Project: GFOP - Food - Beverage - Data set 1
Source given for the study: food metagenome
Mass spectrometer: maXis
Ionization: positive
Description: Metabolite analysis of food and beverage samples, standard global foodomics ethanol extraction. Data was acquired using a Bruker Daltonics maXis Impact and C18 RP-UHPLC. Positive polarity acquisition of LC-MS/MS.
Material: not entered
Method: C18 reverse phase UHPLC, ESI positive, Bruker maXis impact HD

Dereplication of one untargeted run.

{"Title": "F1", "RetentionTimeS": 12, "SelectedIonMz": 274.1379, "Charge": "1+", "productMz": [83.058, 95.059, 96.059, 108.055, 112.084, 124.085, 127.039, 148.087, 150.102, 154.097, 156.065, 161.069, 174.102, 176.082, 178.095, 190.097, 191.095, 194.091, 202.097, 220.107, 238.117, 239.119], "relInt": [6, 100, 7, 10, 20, 11, 7, 5, 10, 19, 7, 5, 6, 5, 12, 93, 17, 18, 9, 22, 72, 10], "label": ["C4H7N2+ (loss of C7H13NO5)", "C5H7N2+ (loss of C6H13NO5)", "", "C5H6N3+ (loss of C6H14O5)", "C5H10N3+ (loss of C6H10O5)", "C6H10N3+ (loss of C5H10O5)", "C6H7O3+ (loss of C5H13N3O2)", "", "C8H12N3+ (loss of C3H8O5)", "C7H12N3O+ (loss of C4H8O4)", "C7H10NO3+ (loss of C4H10N2O2)", "C9H9N2O+ (loss of C2H11NO4)", "C10H12N3+ (loss of CH8O5)", "C9H10N3O+ (loss of C2H10O4)", "C9H12N3O+ (loss of C2H8O4)", "C10H12N3O+ (loss of CH8O4)", "", "C9H12N3O2+ (loss of C2H8O3)", "C11H12N3O+ (loss of H8O4)", "C11H14N3O2+ (loss of 3 H2O)", "C11H16N3O3+ (loss of 2 H2O)", ""]}
C11H20N3O5+; most likely C11H19N3O5 as [M+H]+. No structure assigned.
Possible structures for C11H19N3O5 [M+H]+ (probability): O=CC(NCCc1c[nH]cn1)C(O)C(O)C(O)CO (in silico) 0.08; O=C(CNCCc1cnc[nH]1)C(O)C(O)C(O)CO (in silico) 0.05; not listed 0.87

{"Title": "F2", "RetentionTimeS": 14, "SelectedIonMz": 138.0530, "Charge": "1+", "productMz": [65.039, 77.037, 78.033, 79.040, 80.047, 91.053, 92.023, 92.048, 93.055, 94.063, 95.067, 96.042, 103.053, 110.058, 119.033, 120.040, 121.063, 125.045, 136.037, 136.060, 138.053], "relInt": [4, 3, 11, 8, 2, 2, 2, 49, 17, 49, 3, 3, 5, 11, 6, 2, 3, 3, 4, 4, 100], "label": ["C5H5+ (loss of C2H3NO2)", "C6H5+ (loss of CH3NO2)", "C5H4N+ (loss of C2H4O2)", "", "C5H6N+ (loss of C2H2O2)", "", "", "C6H6N+ (loss of CH2O2)", "", "C6H8N+ (loss of CO2)", "", "C5H6NO+ (loss of C2H2O)", "", "C6H8NO+ (loss of CO)", "", "", "", "", "", "", "precursor"]}
Ion formula C7H8NO2+; adduct and structure open. Likely class: Pyridines and derivatives.

{"Title": "F3", "RetentionTimeS": 18, "SelectedIonMz": 193.0690, "Charge": "1+", "productMz": [65.038, 67.053, 68.997, 69.033, 77.038, 83.048, 84.049, 85.027, 93.032, 94.038, 95.047, 96.052, 97.026, 105.043, 111.043, 112.051, 121.026, 133.075, 139.037, 157.047, 174.065], "relInt": [9, 5, 10, 4, 25, 100, 6, 23, 18, 6, 39, 6, 8, 5, 46, 6, 22, 6, 9, 5, 5], "label": ["C5H5+ (loss of C2H8O6)", "C5H7+ (loss of C2H6O6)", "C3HO2+ (loss of C4H12O4)", "C4H5O+ (loss of C3H8O5)", "C6H5+ (loss of CH8O6)", "C5H7O+ (loss of C2H6O5)", "", "C4H5O2+ (loss of C3H8O4)", "C6H5O+ (loss of CH8O5)", "", "C6H7O+ (loss of CH6O5)", "", "C5H5O2+ (loss of C2H8O4)", "", "C6H7O2+ (loss of CH6O4)", "", "C7H5O2+ (loss of H8O4)", "", "C7H7O3+ (loss of 3 H2O)", "C7H9O4+ (loss of 2 H2O)", ""]}
C7H13O6+; most likely C7H12O6 as [M+H]+. No structure assigned.

{"Title": "F4", "RetentionTimeS": 22, "SelectedIonMz": 121.0630, "Charge": "1+", "productMz": [65.039, 77.037, 78.042, 91.053, 92.057, 93.067, 94.040, 95.047, 102.044, 103.052, 104.056, 105.043, 106.048, 119.048, 121.062], "relInt": [11, 100, 10, 60, 13, 12, 18, 16, 23, 73, 12, 38, 5, 11, 11], "label": ["C5H5+ (loss of C3H4O)", "C6H5+ (loss of C2H4O)", "", "C7H7+ (loss of CH2O)", "", "", "", "C6H7O+ (loss of C2H2)", "", "C8H7+ (loss of H2O)", "", "", "", "", "precursor"]}
Ion formula C8H9O+; adduct and structure open.

{"Title": "F5", "RetentionTimeS": 143, "SelectedIonMz": 377.0830, "Charge": "1+", "productMz": [117.031, 124.988, 135.042, 145.026, 146.032, 152.985, 163.037, 164.040, 165.043, 179.028, 185.019, 197.038, 203.030, 213.004, 215.051, 218.993, 231.017, 255.018, 273.027, 331.074, 359.070, 377.083], "relInt": [4, 3, 12, 8, 6, 7, 60, 8, 3, 7, 7, 8, 4, 4, 21, 5, 4, 5, 5, 7, 12, 100], "label": ["", "", "C8H7O2+", "", "", "", "C9H7O3+", "", "", "C7H8NaO4+ (loss of C9H10O5)", "C9H6NaO3+ (loss of C7H12O6)", "", "", "", "", "", "", "", "", "C15H16NaO7+ (loss of CH2O2)", "C16H16NaO8+ (loss of H2O)", "precursor"]}
C16H18NaO9+; most likely C16H18O9 as [M+Na]+. No structure assigned. Likely class: Cinnamic acids and derivatives. Another ion of the same compound would help confirm this.

{"Title": "F6", "RetentionTimeS": 146, "SelectedIonMz": 372.1276, "Charge": "1+", "productMz": [117.033, 124.987, 135.042, 145.026, 163.037, 164.040, 213.005, 218.994, 237.006, 255.017, 273.028], "relInt": [5, 4, 11, 11, 100, 5, 4, 5, 3, 4, 5], "label": ["C8H5O+", "", "C8H7O2+", "C9H5O2+", "C9H7O3+", "", "", "", "", "", ""]}
C16H22NO9+; most likely C16H18O9 as [M+NH4]+. No structure assigned. Likely class: Cinnamic acids and derivatives.

{"Title": "F7", "RetentionTimeS": 151, "SelectedIonMz": 472.2440, "Charge": "1+", "productMz": [84.080, 145.027, 155.117, 163.038, 165.052, 172.142, 220.095, 221.099, 222.108, 236.124, 237.131, 293.189, 294.190, 310.212, 311.220, 336.190, 337.197, 382.125, 399.159, 453.198, 470.227, 472.243], "relInt": [7, 5, 34, 71, 14, 15, 67, 13, 10, 19, 5, 5, 6, 45, 10, 23, 7, 7, 9, 8, 17, 100], "label": ["C5H10N+", "C9H5O2+", "C8H15N2O+", "C9H7O3+", "", "C8H18N3O+", "C12H14NO3+", "", "", "", "C10H21O6+", "C21H25O+ (loss of C4H9N3O5)", "C13H28NO6+ (loss of C12H6N2)", "", "", "", "", "", "", "", "", "precursor"]}
C25H34N3O6+; most likely C25H33N3O6 as [M+H]+. No structure assigned. Likely class: Phenols.
Possible structures for C25H33N3O6 [M+H]+ (probability): O=C(C=Cc1ccc(O)c(O)c1)NCCCNCCCCNC(=O)CCc1ccc(O)c(O)c1 0.44; not listed 0.56

{"Title": "F8", "RetentionTimeS": 187, "SelectedIonMz": 472.2430, "Charge": "1+", "productMz": [135.043, 155.117, 163.037, 164.041, 165.052, 172.144, 192.064, 219.087, 220.095, 221.097, 222.110, 234.113, 236.125, 257.079, 285.074, 291.168, 308.197, 452.213, 453.198, 455.210, 470.228, 472.243], "relInt": [4, 12, 20, 5, 4, 7, 4, 9, 100, 13, 18, 10, 7, 4, 5, 5, 5, 5, 4, 4, 91, 66], "label": ["", "C8H15N2O+", "C9H7O3+", "", "C9H9O3+", "C8H18N3O+", "C10H10NO3+", "", "C12H14NO3+", "", "C12H16NO3+", "", "C13H18NO3+", "", "C16H13O5+ (loss of C9H21N3O)", "", "", "", "", "", "", "precursor"]}
C25H34N3O6+; most likely C25H33N3O6 as [M+H]+. No structure assigned.
Possible structures for C25H33N3O6 [M+H]+ (probability): O=C(C=Cc1ccc(O)c(O)c1)NCCCNCCCCNC(=O)CCc1ccc(O)c(O)c1 0.42; O=C1CCc2cc(O)c(O)cc2C(c2ccc(O)c(O)c2)CC(=O)NCCCCNCCCN1 0.07; not listed 0.51

{"Title": "F9", "RetentionTimeS": 204, "SelectedIonMz": 293.1001, "Charge": "1+", "productMz": [91.053, 119.047, 120.051, 147.043, 148.045, 222.109], "relInt": [4, 27, 4, 100, 14, 5], "label": ["C7H7+", "C8H7O+ (loss of C7H10O5)", "", "C9H7O2+ (loss of C6H10O4)", "", ""]}
Ion formula C15H17O6+; adduct and structure open. Likely class: Cinnamic acids and derivatives.

{"Title": "F10", "RetentionTimeS": 206, "SelectedIonMz": 406.1122, "Charge": "1+", "productMz": [106.027, 121.027, 122.030, 124.037, 139.037, 268.080], "relInt": [10, 100, 6, 19, 4, 23], "label": ["C6H4NO+", "C7H5O2+", "", "C6H6NO2+", "", "C12H14NO6+ (loss of C7H6O3)"]}
C19H20NO9+; most likely C19H19NO9 as [M+H]+. No structure assigned.
Possible structures for C19H19NO9 [M+H]+ (probability): O=C(OCC1OC(OC(=O)c2ccc(O)cc2)C(O)C(O)C1O)c1cccnc1 (in silico) 0.16; O=C(OCC1OC(OC(=O)c2cccnc2)C(O)C(O)C1O)c1ccc(O)cc1 (in silico) 0.03; not listed 0.81

{"Title": "F11", "RetentionTimeS": 207, "SelectedIonMz": 504.2696, "Charge": "1+", "productMz": [100.074, 112.110, 123.042, 153.053, 165.053, 222.110, 223.114, 236.126, 252.122, 253.124, 266.138, 293.187, 310.210, 486.259, 487.252, 504.269], "relInt": [6, 3, 10, 23, 9, 100, 14, 6, 82, 11, 10, 7, 5, 4, 4, 99], "label": ["C5H10NO+", "", "", "C8H9O3+", "C9H9O3+", "C12H16NO3+", "", "C13H18NO3+", "C13H18NO4+", "", "C14H20NO4+", "C21H25O+", "", "", "", "precursor"]}
C26H38N3O7+; most likely C26H37N3O7 as [M+H]+. No structure assigned. Likely class: Phenols.
Possible structures for C26H37N3O7 [M+H]+ (probability): COc1cc(CCC(=O)NCCCCNCCCNC(=O)CCc2ccc(O)c(O)c2)cc(O)c1O (in silico) 0.07; COc1c(O)ccc(CCC(=O)NCCCCNCCCNC(=O)CCc2ccc(O)c(O)c2)c1O (in silico) 0.03; COc1cc(O)c(CCC(=O)NCCCCNCCCNC(=O)CCc2ccc(O)c(O)c2)cc1O (in silico) 0.03; not listed 0.87

{"Title": "F12", "RetentionTimeS": 212, "SelectedIonMz": 488.2744, "Charge": "1+", "productMz": [100.074, 112.108, 123.042, 137.058, 147.043, 163.036, 164.042, 165.053, 179.068, 195.034, 220.091, 222.111, 223.114, 236.125, 250.143, 264.118, 293.187, 310.209, 470.269, 485.726, 486.239, 488.274], "relInt": [4, 4, 16, 10, 6, 8, 3, 12, 5, 3, 4, 100, 16, 28, 10, 3, 5, 4, 4, 5, 4, 60], "label": ["C5H10NO+", "", "", "C8H9O2+", "C9H7O2+", "", "", "C9H9O3+", "C10H11O3+", "", "C7H14N3O5+", "C12H16NO3+", "", "C13H18NO3+", "C14H20NO3+", "", "C21H25O+ (loss of C5H13N3O5)", "", "", "", "", "precursor"]}
C26H38N3O6+; most likely C26H37N3O6 as [M+H]+. No structure assigned. Likely class: Phenols.
Possible structures for C26H37N3O6 [M+H]+ (probability): COc1cc(CCC(=O)NCCCCNCCCNC(=O)CCc2ccc(O)c(O)c2)ccc1O (in silico) 0.07; COc1ccc(CCC(=O)NCCCCNCCCNC(=O)CCc2ccc(O)c(O)c2)cc1O (in silico) 0.06; not listed 0.87

{"Title": "F13", "RetentionTimeS": 213, "SelectedIonMz": 514.2542, "Charge": "1+", "productMz": [113.069, 155.116, 156.119, 165.053, 172.142, 179.033, 207.065, 218.080, 222.111, 234.076, 234.111, 236.125, 252.120, 263.113, 264.122, 290.184, 291.172, 308.195, 320.197, 335.184, 336.190, 514.254], "relInt": [5, 43, 4, 4, 22, 12, 4, 5, 5, 4, 4, 5, 3, 7, 17, 4, 4, 14, 4, 5, 3, 100], "label": ["C5H9N2O+", "C8H15N2O+", "", "C9H9O3+", "C8H18N3O+", "C9H7O4+", "C11H11O4+", "C12H12NO3+", "C12H16NO3+", "", "C13H16NO3+", "C13H18NO3+", "C13H18NO4+", "", "C14H18NO4+", "C16H24N3O2+", "C21H23O+", "", "", "", "", "precursor"]}
C27H36N3O7+; most likely C27H35N3O7 as [M+H]+. No structure assigned.

{"Title": "F14", "RetentionTimeS": 215, "SelectedIonMz": 456.2487, "Charge": "1+", "productMz": [119.047, 123.042, 147.042, 148.045, 165.054, 218.116, 222.111, 223.114, 239.138, 292.200, 293.186, 303.048, 310.212, 456.248], "relInt": [4, 9, 53, 5, 11, 11, 100, 14, 4, 4, 14, 3, 16, 54], "label": ["C8H7O+", "", "C9H7O2+", "", "C9H9O3+", "C13H16NO2+", "C12H16NO3+", "", "", "", "", "", "", "precursor"]}
C25H34N3O5+; most likely C25H33N3O5 as [M+H]+. No structure assigned.
Possible structures for C25H33N3O5 [M+H]+ (probability): O=C(C=Cc1ccc(O)cc1)NCCCCNCCCNC(=O)CCc1ccc(O)c(O)c1 (in silico) 0.19; not listed 0.81

{"Title": "F15", "RetentionTimeS": 220, "SelectedIonMz": 516.2695, "Charge": "1+", "productMz": [123.042, 155.116, 165.053, 172.143, 179.032, 207.063, 218.080, 220.095, 222.111, 223.115, 234.112, 236.126, 264.121, 265.125, 278.137, 291.169, 293.185, 308.195, 310.211, 335.190, 514.255, 516.269], "relInt": [7, 25, 10, 11, 21, 8, 5, 5, 100, 15, 5, 6, 50, 8, 9, 8, 5, 11, 9, 5, 50, 73], "label": ["", "C8H15N2O+", "C9H9O3+", "C8H18N3O+", "C9H7O4+", "C11H11O4+", "C12H12NO3+", "C12H14NO3+", "C12H16NO3+", "", "C13H16NO3+", "C13H18NO3+", "C14H18NO4+", "", "C15H20NO4+", "", "", "", "", "", "", "precursor"]}
C27H38N3O7+; most likely C27H37N3O7 as [M+H]+. No structure assigned.
Possible structures for C27H37N3O7 [M+H]+ (probability): COc1cc(C=CC(=O)NCCCCNCCCNC(=O)CCc2ccc(O)c(O)c2)cc(OC)c1O (in silico) 0.09; COc1cc(C=CC(=O)NCCCNCCCCNC(=O)CCc2ccc(O)c(O)c2)cc(OC)c1O (in silico) 0.08; not listed 0.83

{"Title": "F16", "RetentionTimeS": 223, "SelectedIonMz": 518.2854, "Charge": "1+", "productMz": [100.074, 123.042, 165.052, 167.068, 222.111, 223.114, 266.137, 267.139, 280.153, 293.185, 310.212, 500.275, 501.261, 518.285], "relInt": [3, 5, 8, 15, 100, 14, 25, 4, 11, 5, 4, 3, 4, 83], "label": ["", "", "C9H9O3+", "C9H11O3+", "C12H16NO3+", "", "C14H20NO4+", "", "C15H22NO4+", "", "", "", "", "precursor"]}
C27H40N3O7+; most likely C27H39N3O7 as [M+H]+. No structure assigned. Likely class: Phenols.
Possible structures for C27H39N3O7 [M+H]+ (probability): COc1cc(CCC(=O)NCCCCNCCCNC(=O)CCc2ccc(O)c(O)c2)cc(OC)c1O (in silico) 0.21; not listed 0.79

{"Title": "F17", "RetentionTimeS": 236, "SelectedIonMz": 517.1340, "Charge": "1+", "productMz": [135.042, 145.027, 163.037, 164.041], "relInt": [7, 10, 100, 11], "label": ["C8H7O2+", "C9H5O2+", "C9H7O3+", ""]}
Isochlorogenic acid A, O=C(C=Cc1ccc(O)c(O)c1)OC1CC(O)(C(=O)O)CC(OC(=O)C=Cc2ccc(O)c(O)c2)C1O or a close isomer (C25H24O12, [M+H]+). Likely class: Organooxygen compounds.
Possible structures for C25H24O12 [M+H]+ (probability): Isochlorogenic acid A, O=C(C=Cc1ccc(O)c(O)c1)OC1CC(O)(C(=O)O)CC(OC(=O)C=Cc2ccc(O)c(O)c2)C1O 0.42; 3,4-di-O-caffeoylquinic acid, O=C(C=Cc1ccc(O)c(O)c1)OC1CC(O)(C(=O)O)CC(O)C1OC(=O)C=Cc1ccc(O)c(O)c1 0.17; Cynarin, O=C(C=Cc1ccc(O)c(O)c1)OC1CC(OC(=O)C=Cc2ccc(O)c(O)c2)(C(=O)O)CC(O)C1O 0.13; 1,4-Dicaffeoylquinic acid, O=C(C=Cc1ccc(O)c(O)c1)OC1C(O)CC(OC(=O)C=Cc2ccc(O)c(O)c2)(C(=O)O)CC1O 0.06; not listed 0.22

{"Title": "F18", "RetentionTimeS": 240, "SelectedIonMz": 539.1155, "Charge": "1+", "productMz": [135.041, 145.026, 163.037, 164.039, 179.030, 185.019, 197.040, 200.984, 215.050, 222.110, 237.003, 255.018, 331.080, 359.072, 360.079, 375.035, 377.083, 378.087, 379.088, 521.104, 539.116], "relInt": [5, 5, 75, 7, 8, 11, 4, 4, 19, 5, 5, 3, 3, 15, 3, 4, 100, 18, 4, 4, 50], "label": ["", "", "C9H7O3+", "", "C7H8NaO4+", "", "", "", "C7H12NaO6+", "", "", "", "", "", "", "", "", "", "", "C25H22NaO11+ (loss of H2O)", "precursor"]}
Isochlorogenic acid A, O=C(C=Cc1ccc(O)c(O)c1)OC1CC(O)(C(=O)O)CC(OC(=O)C=Cc2ccc(O)c(O)c2)C1O or a close isomer (C25H24O12, [M+Na]+).
Possible structures for C25H24O12 [M+Na]+ (probability): Isochlorogenic acid A, O=C(C=Cc1ccc(O)c(O)c1)OC1CC(O)(C(=O)O)CC(OC(=O)C=Cc2ccc(O)c(O)c2)C1O 0.22; O=C(C=Cc1ccc(O)c(O)c1)OC1CC(OC(=O)C=Cc2ccc(O)c(O)c2)C(O)C(O)(C(=O)O)C1 0.12; 1,4-Dicaffeoylquinic acid, O=C(C=Cc1ccc(O)c(O)c1)OC1C(O)CC(OC(=O)C=Cc2ccc(O)c(O)c2)(C(=O)O)CC1O 0.09; O=C(C=Cc1ccc(O)c(O)c1)OC1CCC(OC(=O)C=Cc2ccc(O)c(O)c2)(C(=O)O)C(O)C1O 0.06; O=C(C=Cc1ccc(O)c(O)c1)OC1CC(O)(C(=O)O)CC(O)C1OC(=O)C=Cc1cccc(O)c1O 0.05; not listed 0.46

{"Title": "F19", "RetentionTimeS": 253, "SelectedIonMz": 457.2042, "Charge": "1+", "productMz": [107.084, 121.100, 122.072, 123.041, 133.099, 134.100, 135.081, 137.094, 147.041, 149.129, 157.016, 173.131, 191.141, 192.149, 197.079, 209.078, 253.104, 267.117, 295.154], "relInt": [5, 9, 6, 11, 100, 5, 11, 31, 5, 15, 5, 9, 30, 5, 5, 14, 6, 5, 7], "label": ["C8H11+", "C9H13+", "", "", "C10H13+", "", "C9H11O+", "C9H13O+", "C9H7O2+", "C11H17+", "", "C13H17+", "C13H19O+", "", "C10H13O4+", "", "C13H17O5+", "C14H19O5+ (loss of C8H14O5)", "C16H23O5+ (loss of C6H10O5)"]}
C22H33O10+; most likely C22H32O10 as [M+H]+. No structure assigned. Likely class: Fatty Acyls.
Possible structures for C22H32O10 [M+H]+ (probability): CC1=CC(=O)CC(C)(C)C1C=CC(C)OC1OC(COC(=O)CC(=O)O)C(O)C(O)C1O (in silico) 0.21; not listed 0.79

{"Title": "F20", "RetentionTimeS": 279, "SelectedIonMz": 1031.5453, "Charge": "1+", "productMz": [85.027, 115.073, 129.053, 147.063, 167.105, 239.090, 253.193, 254.197, 271.204, 272.207, 275.111, 283.240, 293.122, 309.117, 397.309, 415.320, 416.323, 725.375, 869.492, 870.494, 871.501, 1031.545], "relInt": [22, 16, 66, 67, 29, 14, 100, 23, 69, 11, 12, 12, 21, 15, 25, 57, 15, 23, 82, 39, 12, 80], "label": ["C4H5O2+", "C6H11O2+", "C6H9O3+", "C6H11O4+", "C10H15O2+", "C12H15O5+", "C19H25+", "", "C19H27O+", "", "C12H19O7+", "C21H31+", "C12H21O8+", "C12H21O9+", "C27H41O2+", "C27H43O3+", "", "", "", "", "", ""]}
Ion formula C51H83O21+; adduct and structure open. Likely class: Steroids and steroid derivatives.
